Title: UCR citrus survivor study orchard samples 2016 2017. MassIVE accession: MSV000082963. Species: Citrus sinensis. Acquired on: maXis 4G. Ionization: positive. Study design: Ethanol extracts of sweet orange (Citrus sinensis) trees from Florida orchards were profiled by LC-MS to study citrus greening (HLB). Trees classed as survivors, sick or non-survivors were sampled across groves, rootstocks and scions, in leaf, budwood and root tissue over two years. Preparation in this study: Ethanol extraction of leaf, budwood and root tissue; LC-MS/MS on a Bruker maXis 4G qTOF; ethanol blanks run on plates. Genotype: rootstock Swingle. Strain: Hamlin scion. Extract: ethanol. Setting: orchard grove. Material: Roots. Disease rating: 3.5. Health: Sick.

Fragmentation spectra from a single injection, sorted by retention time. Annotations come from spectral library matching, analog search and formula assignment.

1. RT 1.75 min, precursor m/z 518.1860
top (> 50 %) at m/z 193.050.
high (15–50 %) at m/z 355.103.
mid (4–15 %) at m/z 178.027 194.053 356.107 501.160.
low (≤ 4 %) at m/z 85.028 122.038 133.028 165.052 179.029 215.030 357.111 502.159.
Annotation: Ion C22H32NO13+, likely [M+NH4]+ of C22H28O13; structure open.
Candidates for C22H28O13 [M+NH4]+, with the chance of each: COc1cc2ccc(=O)oc2cc1OC1OC(COC2OC(C)C(O)C(O)C2O)C(O)C(O)C1O (0.19) | COc1cc2oc(=O)ccc2cc1OC1OC(COC2OC(C)C(O)C(O)C2O)C(O)C(O)C1O (in silico) (0.03) | something else (0.78)
Fragment ions: 193.050 C10H9O4+ | 355.103 C16H19O9+ | 501.160 C22H29O13+ (loss of NH3)

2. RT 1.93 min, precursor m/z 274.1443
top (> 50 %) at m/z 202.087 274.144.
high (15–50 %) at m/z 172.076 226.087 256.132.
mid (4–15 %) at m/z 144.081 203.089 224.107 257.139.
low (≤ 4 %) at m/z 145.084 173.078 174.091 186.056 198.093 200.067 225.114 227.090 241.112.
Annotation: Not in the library, but it fragments like Ribalinine (Cn1c2c(c(=O)c3ccccc31)CC(O)C(C)(C)O2) offset by +14.0157 = +CH2. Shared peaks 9, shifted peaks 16. That gives C16H19NO3 ([M+H]+). The scaffold is a hypothesis.
Fragment ions: 144.081 C10H10N+ | 172.076 C11H10NO+ | 174.091 C11H12NO+ | 202.087 C12H12NO2+ (loss of C4H8O) | 224.107 C15H14NO+ (loss of CH6O2) | 226.087 C14H12NO2+ (loss of C2H8O) | 256.132 C16H18NO2+ (loss of H2O) | 274.144 C16H20NO3+ (precursor)

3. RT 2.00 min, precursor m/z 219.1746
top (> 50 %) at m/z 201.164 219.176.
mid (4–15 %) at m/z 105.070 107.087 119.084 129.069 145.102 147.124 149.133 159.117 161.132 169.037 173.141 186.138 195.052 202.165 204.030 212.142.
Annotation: Ion formula C15H23O+; adduct and structure open.
Fragment ions: 105.070 C8H9+ | 145.102 C11H13+ (loss of C4H10O) | 149.133 C11H17+ (loss of C4H6O) | 159.117 C12H15+ (loss of C3H8O) | 161.132 C12H17+ (loss of C3H6O) | 201.164 C15H21+ (loss of H2O) | 219.176 C15H23O+ (precursor)

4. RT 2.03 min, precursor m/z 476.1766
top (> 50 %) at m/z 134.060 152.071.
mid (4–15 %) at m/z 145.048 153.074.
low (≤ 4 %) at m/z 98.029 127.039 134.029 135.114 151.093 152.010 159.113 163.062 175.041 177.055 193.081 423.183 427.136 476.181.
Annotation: Ion formula C20H30NO12+; adduct and structure open.
Fragment ions: 134.060 C8H8NO+ | 145.048 C6H9O4+ | 152.071 C8H10NO2+ | 476.181 C20H30NO12+ (precursor)

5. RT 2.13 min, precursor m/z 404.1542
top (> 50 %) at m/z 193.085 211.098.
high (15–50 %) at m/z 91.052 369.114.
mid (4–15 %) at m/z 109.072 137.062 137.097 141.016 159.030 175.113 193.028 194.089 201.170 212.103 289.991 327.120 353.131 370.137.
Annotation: Ion formula C17H26NO10+; adduct and structure open. Class: Organooxygen compounds.
Fragment ions: 137.097 C9H13O+ | 159.030 C6H7O5+ | 175.113 C12H15O+ | 193.085 C11H13O3+ | 211.098 C11H15O4+

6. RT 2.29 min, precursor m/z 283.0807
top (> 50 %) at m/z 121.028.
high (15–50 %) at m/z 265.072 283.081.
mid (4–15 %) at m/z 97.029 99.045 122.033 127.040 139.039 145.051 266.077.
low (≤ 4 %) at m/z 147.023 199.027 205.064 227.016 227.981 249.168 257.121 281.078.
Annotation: Ion formula C13H15O7+; adduct and structure open.
Fragment ions: 97.029 C5H5O2+ | 99.045 C5H7O2+ | 121.028 C7H5O2+ | 127.040 C6H7O3+ | 139.039 C7H7O3+ | 145.051 C6H9O4+ | 265.072 C13H13O6+ (loss of H2O) | 283.081 C13H15O7+ (precursor)

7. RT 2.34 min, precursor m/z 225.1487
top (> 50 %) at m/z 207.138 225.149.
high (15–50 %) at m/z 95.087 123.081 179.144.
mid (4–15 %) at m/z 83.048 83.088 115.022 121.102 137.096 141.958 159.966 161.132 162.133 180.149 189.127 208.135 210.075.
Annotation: Ion formula C13H21O3+; adduct and structure open. May be an in-source fragment.
Fragment ions: 83.048 C5H7O+ | 95.087 C7H11+ | 121.102 C9H13+ | 123.081 C8H11O+ | 137.096 C9H13O+ (loss of C4H8O2) | 161.132 C12H17+ (loss of CH2O2 + H2O) | 179.144 C12H19O+ (loss of CH2O2) | 189.127 C13H17O+ (loss of 2 H2O) | 207.138 C13H19O2+ (loss of H2O) | 225.149 C13H21O3+ (precursor)

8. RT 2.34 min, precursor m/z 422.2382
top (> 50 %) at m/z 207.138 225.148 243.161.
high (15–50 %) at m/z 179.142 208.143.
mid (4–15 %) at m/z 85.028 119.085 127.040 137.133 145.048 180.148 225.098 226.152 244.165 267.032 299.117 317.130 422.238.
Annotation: Ion C19H36NO9+, likely [M+NH4]+ of C19H32O9; structure open.
Fragment ions: 85.028 C4H5O2+ | 119.085 C9H11+ | 127.040 C6H7O3+ | 137.133 C10H17+ | 179.142 C12H19O+ | 207.138 C13H19O2+ | 225.098 C8H17O7+ | 225.148 C13H21O3+ | 243.161 C13H23O4+ | 422.238 C19H36NO9+ (precursor)

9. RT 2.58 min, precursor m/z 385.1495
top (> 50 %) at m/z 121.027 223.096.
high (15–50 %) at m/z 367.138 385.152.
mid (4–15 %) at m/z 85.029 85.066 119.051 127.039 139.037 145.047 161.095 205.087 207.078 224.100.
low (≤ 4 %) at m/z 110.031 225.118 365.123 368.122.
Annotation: Ion formula C18H25O9+; adduct and structure open.
Fragment ions: 85.029 C4H5O2+ | 85.066 C5H9O+ | 121.027 C7H5O2+ | 127.039 C6H7O3+ | 161.095 C11H13O+ | 205.087 C12H13O3+ | 223.096 C12H15O4+ | 367.138 C18H23O8+ (loss of H2O) | 385.152 C18H25O9+ (precursor)

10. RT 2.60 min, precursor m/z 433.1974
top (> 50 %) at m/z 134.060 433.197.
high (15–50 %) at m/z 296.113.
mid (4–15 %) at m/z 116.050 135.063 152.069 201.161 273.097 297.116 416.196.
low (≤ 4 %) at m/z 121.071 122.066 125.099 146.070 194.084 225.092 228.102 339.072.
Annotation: Ion C22H29N2O7+, likely [M+H]+ of C22H28N2O7; structure open. Class: Benzene and substituted derivatives.
Candidates for C22H28N2O7 [M+H]+, with the chance of each: CNc1ccccc1C(=O)OCC1OC(Oc2ccc(CCN)cc2)C(O)C(O)C1O (in silico) (0.19) | something else (0.81)
Fragment ions: 116.050 C8H6N+ | 134.060 C8H8NO+ | 201.161 C10H21N2O2+ | 273.097 C12H17O7+ | 296.113 C14H18NO6+ | 433.197 C22H29N2O7+ (precursor)

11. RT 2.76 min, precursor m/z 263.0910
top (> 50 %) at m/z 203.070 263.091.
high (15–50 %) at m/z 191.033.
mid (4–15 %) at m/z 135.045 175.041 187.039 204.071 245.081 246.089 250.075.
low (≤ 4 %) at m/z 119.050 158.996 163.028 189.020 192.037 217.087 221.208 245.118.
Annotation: Ion C14H15O5+, likely [M+H]+ of C14H14O5; structure open.
Candidates for C14H14O5 [M+H]+, with the chance of each: Khellactone, CC1(C)Oc2ccc3ccc(=O)oc3c2C(O)C1O (0.30) | CC1(C)Oc2c(ccc3ccc(=O)oc23)C(O)C1O (0.13) | CC1(C)Oc2cc3oc(=O)ccc3cc2C(O)C1O (0.06) | CC1(C)Oc2ccc3c(=O)ccoc3c2C(O)C1O (0.05) | something else (0.46)
Fragment ions: 135.045 C8H7O2+ | 187.039 C11H7O3+ (loss of C3H8O2) | 191.033 C10H7O4+ (loss of C4H8O) | 203.070 C12H11O3+ (loss of C2H4O2) | 245.081 C14H13O4+ (loss of H2O) | 263.091 C14H15O5+ (precursor)

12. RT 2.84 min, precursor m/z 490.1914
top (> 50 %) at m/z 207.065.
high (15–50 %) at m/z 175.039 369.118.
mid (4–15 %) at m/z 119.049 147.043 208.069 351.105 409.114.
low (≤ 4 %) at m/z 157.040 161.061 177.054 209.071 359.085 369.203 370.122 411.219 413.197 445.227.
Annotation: Ion C21H32NO12+, likely [M+NH4]+ of C21H28O12; structure open.
Candidates for C21H28O12 [M+NH4]+, with the chance of each: COc1cc(C=CC(=O)OCC2OC(OC(C)(C)C(=O)O)C(O)C(O)C2O)cc(OC)c1O (0.43) | something else (0.57)
Fragment ions: 119.049 C8H7O+ | 147.043 C9H7O2+ | 175.039 C10H7O3+ | 207.065 C11H11O4+ | 369.118 C17H21O9+ | 409.114 C19H21O10+ (loss of C2H11NO2)

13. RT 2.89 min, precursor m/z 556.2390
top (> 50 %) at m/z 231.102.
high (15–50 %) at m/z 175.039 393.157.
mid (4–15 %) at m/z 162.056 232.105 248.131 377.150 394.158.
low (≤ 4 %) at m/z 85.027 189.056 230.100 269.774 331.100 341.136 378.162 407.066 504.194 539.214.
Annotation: Ion formula C26H38NO12+; adduct and structure open. Class: Coumarins and derivatives.
Fragment ions: 162.056 C9H8NO2+ | 175.039 C10H7O3+ | 231.102 C14H15O3+

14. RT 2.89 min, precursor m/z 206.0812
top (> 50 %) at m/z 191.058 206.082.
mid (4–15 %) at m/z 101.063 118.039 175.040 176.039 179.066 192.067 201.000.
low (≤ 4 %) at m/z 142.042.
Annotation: Ion C11H12NO3+, likely [M+H]+ of C11H11NO3; structure open.
Fragment ions: 175.040 C10H7O3+ (loss of CH5N) | 192.067 C10H10NO3+ (loss of CH2) | 206.082 C11H12NO3+ (precursor)

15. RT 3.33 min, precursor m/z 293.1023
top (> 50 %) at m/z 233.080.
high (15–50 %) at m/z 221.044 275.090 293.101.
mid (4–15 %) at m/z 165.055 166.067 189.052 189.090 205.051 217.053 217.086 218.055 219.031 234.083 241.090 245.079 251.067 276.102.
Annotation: Ion C15H17O6+, likely [M+H]+ of C15H16O6; structure open. Class: Coumarins and derivatives.
Candidates for C15H16O6 [M+H]+, with the chance of each: Grandmarin, COc1cc2c(c3oc(=O)ccc13)C(O)C(O)C(C)(C)O2 (0.32) | something else (0.68)
Fragment ions: 165.055 C9H9O3+ | 189.090 C12H13O2+ | 205.051 C11H9O4+ (loss of C4H8O2) | 217.086 C13H13O3+ (loss of C2H4O3) | 219.031 C11H7O5+ (loss of C4H10O) | 221.044 C11H9O5+ (loss of C4H8O) | 233.080 C13H13O4+ (loss of C2H4O2) | 245.079 C14H13O4+ (loss of CH4O2) | 275.090 C15H15O5+ (loss of H2O) | 293.101 C15H17O6+ (precursor)

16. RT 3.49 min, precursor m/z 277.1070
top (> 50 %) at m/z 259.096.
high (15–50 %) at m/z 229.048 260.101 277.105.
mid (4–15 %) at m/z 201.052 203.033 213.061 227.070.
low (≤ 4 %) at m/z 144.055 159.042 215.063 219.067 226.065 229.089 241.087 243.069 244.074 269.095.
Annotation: Ion C15H17O5+, likely [M+H]+ of C15H16O5; structure open. Class: Coumarins and derivatives.
Fragment ions: 203.033 C11H7O4+ (loss of C4H10O) | 227.070 C14H11O3+ (loss of CH6O2) | 229.048 C13H9O4+ (loss of C2H8O) | 259.096 C15H15O4+ (loss of H2O) | 277.105 C15H17O5+ (precursor)

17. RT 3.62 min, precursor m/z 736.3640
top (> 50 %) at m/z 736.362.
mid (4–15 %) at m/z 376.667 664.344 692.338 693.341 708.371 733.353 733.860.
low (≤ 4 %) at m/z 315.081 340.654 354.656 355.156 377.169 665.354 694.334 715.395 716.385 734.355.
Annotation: Ion C35H51N7NaO9+, likely [M+Na]+ of C35H51N7O9; structure open. Class: Carboxylic acids and derivatives.
Fragment ions: 665.354 C34H50N4NaO8+ (loss of CHN3O) | 708.371 C34H51N7NaO8+ (loss of CO) | 736.362 C35H51N7NaO9+ (precursor)

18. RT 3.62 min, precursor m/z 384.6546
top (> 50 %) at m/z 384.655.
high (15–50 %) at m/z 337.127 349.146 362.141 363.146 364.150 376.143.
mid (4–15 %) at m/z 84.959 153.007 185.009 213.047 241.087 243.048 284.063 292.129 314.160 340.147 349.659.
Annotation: Unknown.

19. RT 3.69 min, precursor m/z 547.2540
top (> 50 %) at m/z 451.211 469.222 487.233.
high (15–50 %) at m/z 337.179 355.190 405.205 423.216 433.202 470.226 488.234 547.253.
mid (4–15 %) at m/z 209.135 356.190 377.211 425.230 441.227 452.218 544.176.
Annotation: Ion formula C29H39O10+; adduct and structure open.
Fragment ions: 337.179 C22H25O3+ | 355.190 C22H27O4+ | 377.211 C25H29O3+ | 405.205 C26H29O4+ | 423.216 C26H31O5+ | 425.230 C26H33O5+ | 433.202 C27H29O5+ | 441.227 C26H33O6+ | 451.211 C27H31O6+ (loss of C2H8O4) | 469.222 C27H33O7+ (loss of C2H6O3) | 487.233 C27H35O8+ (loss of C2H4O2) | 547.253 C29H39O10+ (precursor)

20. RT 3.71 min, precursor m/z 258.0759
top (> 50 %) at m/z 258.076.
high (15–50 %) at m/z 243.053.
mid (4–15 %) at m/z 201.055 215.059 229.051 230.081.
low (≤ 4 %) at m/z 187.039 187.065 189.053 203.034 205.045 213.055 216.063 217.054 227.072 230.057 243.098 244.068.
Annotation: Ion C14H12NO4+, likely [M+H]+ of C14H11NO4; structure open.
Fragment ions: 187.039 C11H7O3+ (loss of C3H5NO) | 189.053 C11H9O3+ (loss of C3H3NO) | 201.055 C12H9O3+ (loss of C2H3NO) | 203.034 C11H7O4+ (loss of C3H5N) | 213.055 C13H9O3+ (loss of CH3NO) | 229.051 C13H9O4+ (loss of CH3N) | 230.081 C13H12NO3+ (loss of CO) | 258.076 C14H12NO4+ (precursor)

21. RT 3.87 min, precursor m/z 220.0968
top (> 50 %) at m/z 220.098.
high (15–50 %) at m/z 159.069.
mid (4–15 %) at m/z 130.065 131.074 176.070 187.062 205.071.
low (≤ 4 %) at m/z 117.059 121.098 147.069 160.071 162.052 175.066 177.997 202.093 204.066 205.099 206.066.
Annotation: Ion formula C12H14NO3+; adduct and structure open.
Fragment ions: 130.065 C9H8N+ (loss of C3H6O3) | 176.070 C10H10NO2+ (loss of C2H4O) | 204.066 C11H10NO3+ (loss of CH4) | 220.098 C12H14NO3+ (precursor)

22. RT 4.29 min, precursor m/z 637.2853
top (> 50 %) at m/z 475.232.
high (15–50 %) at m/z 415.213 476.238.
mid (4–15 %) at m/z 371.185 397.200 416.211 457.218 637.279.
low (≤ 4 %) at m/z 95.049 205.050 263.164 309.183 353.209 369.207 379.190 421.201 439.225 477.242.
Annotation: Ion C32H45O13+, likely [M+H]+ of C32H44O13; structure open.
Fragment ions: 371.185 C22H27O5+ | 397.200 C24H29O5+ | 415.213 C24H31O6+ | 475.232 C26H35O8+ | 637.279 C32H45O13+ (precursor)

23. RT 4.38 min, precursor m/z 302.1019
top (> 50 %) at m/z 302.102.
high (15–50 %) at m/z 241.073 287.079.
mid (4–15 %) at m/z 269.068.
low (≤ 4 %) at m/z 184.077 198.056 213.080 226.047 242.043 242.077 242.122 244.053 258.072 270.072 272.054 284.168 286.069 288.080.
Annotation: Level 3: related to the [M+H]+ ion of 2-hydroxy-1,3-dimethoxy-10-methylacridin-9-one, COc1cc2c(c(OC)c1O)c(=O)c1ccccc1n2C, with +O (+15.9949 Da). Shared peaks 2, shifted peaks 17. Formula C16H15NO5, [M+H]+. Reads as an extra oxygen (hydroxylated or oxidized form). Treat the relationship as a lead only.
Fragment ions: 184.077 C12H10NO+ | 198.056 C12H8NO2+ | 242.043 C13H8NO4+ (loss of C3H8O) | 272.054 C14H10NO5+ (loss of C2H6) | 286.069 C15H12NO5+ (loss of CH4) | 302.102 C16H16NO5+ (precursor)

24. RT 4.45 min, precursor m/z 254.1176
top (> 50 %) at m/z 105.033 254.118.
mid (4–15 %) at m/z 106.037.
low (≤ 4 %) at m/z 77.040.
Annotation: Ion formula C16H16NO2+; adduct and structure open.
Fragment ions: 105.033 C7H5O+ | 254.118 C16H16NO2+ (precursor)

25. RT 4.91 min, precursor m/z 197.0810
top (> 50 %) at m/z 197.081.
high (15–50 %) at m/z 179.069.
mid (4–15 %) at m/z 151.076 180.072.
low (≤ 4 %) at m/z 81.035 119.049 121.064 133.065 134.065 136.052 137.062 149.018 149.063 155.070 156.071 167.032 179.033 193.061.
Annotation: Formula C10H12O4, ion [M+H]+. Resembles Xanthoxylin (COc1cc(O)c(C(C)=O)c(OC)c1) but not peak for peak; possibly an isomer.
Fragment ions: 81.035 C5H5O+ | 119.049 C8H7O+ (loss of C2H6O3) | 121.064 C8H9O+ (loss of C2H4O3) | 133.065 C9H9O+ (loss of CH2O2 + H2O) | 151.076 C9H11O2+ (loss of CH2O2) | 155.070 C8H11O3+ (loss of C2H2O) | 179.069 C10H11O3+ (loss of H2O) | 197.081 C10H13O4+ (precursor)

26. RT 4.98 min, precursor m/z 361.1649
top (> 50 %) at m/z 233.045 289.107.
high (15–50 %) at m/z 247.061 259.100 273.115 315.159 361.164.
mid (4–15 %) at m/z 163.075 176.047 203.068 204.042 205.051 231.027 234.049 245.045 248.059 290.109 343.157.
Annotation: Ion C20H25O6+, likely [M+H]+ of C20H24O6; structure open.
Fragment ions: 163.075 C10H11O2+ | 205.051 C11H9O4+ | 233.045 C12H9O5+ | 245.045 C13H9O5+ | 247.061 C13H11O5+ | 273.115 C16H17O4+ (loss of C4H8O2) | 289.107 C16H17O5+ (loss of C4H8O) | 315.159 C19H23O4+ (loss of CH2O2) | 343.157 C20H23O5+ (loss of H2O)

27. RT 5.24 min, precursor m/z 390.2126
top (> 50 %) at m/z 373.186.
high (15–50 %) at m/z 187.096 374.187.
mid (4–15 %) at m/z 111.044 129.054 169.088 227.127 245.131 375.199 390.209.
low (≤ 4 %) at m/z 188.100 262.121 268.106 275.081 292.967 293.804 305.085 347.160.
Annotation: Ion C18H32NO8+, likely [M+NH4]+ of C18H28O8; structure open.
Candidates for C18H28O8 [M+NH4]+, with the chance of each: O=C1CCCCC(=O)OCCCOC(=O)CCCCC(=O)OCCCO1 (in silico) (0.09) | CC1COC(=O)CCCCC(=O)OC(C)COC(=O)CCCCC(=O)O1 (in silico) (0.05) | CC1COC(=O)CCCCC(=O)OCC(C)OC(=O)CCCCC(=O)O1 (in silico) (0.03) | something else (0.83)
Fragment ions: 111.044 C6H7O2+ | 129.054 C6H9O3+ | 187.096 C9H15O4+ | 227.127 C12H19O4+ | 373.186 C18H29O8+ (loss of NH3) | 390.209 C18H32NO8+ (precursor)

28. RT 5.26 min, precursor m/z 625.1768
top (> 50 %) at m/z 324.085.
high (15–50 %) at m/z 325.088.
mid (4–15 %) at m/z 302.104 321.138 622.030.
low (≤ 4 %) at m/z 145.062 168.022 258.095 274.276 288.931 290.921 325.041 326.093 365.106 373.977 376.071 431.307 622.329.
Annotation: Ion formula C32H30N2NaO10+; adduct and structure open.
Fragment ions: 302.104 C16H16NO5+

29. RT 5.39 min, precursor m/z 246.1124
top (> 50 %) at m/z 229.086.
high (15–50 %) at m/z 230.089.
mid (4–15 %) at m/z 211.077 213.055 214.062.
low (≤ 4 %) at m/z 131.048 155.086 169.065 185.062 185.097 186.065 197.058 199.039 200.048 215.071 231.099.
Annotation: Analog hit: Luvangetin | COc1c2c(cc3ccc(=O)oc13)C=CC(C)(C)O2 | [M+NH4]+ | delta -30.0106 | -CH2O. 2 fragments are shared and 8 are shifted. Ion C14H16NO3+, neutral C14H12O3. The formula is firmer than the structure.
Fragment ions: 131.048 C9H7O+ | 169.065 C12H9O+ (loss of C2H7NO2) | 215.071 C13H11O3+ (loss of CH5N) | 229.086 C14H13O3+ (loss of NH3)
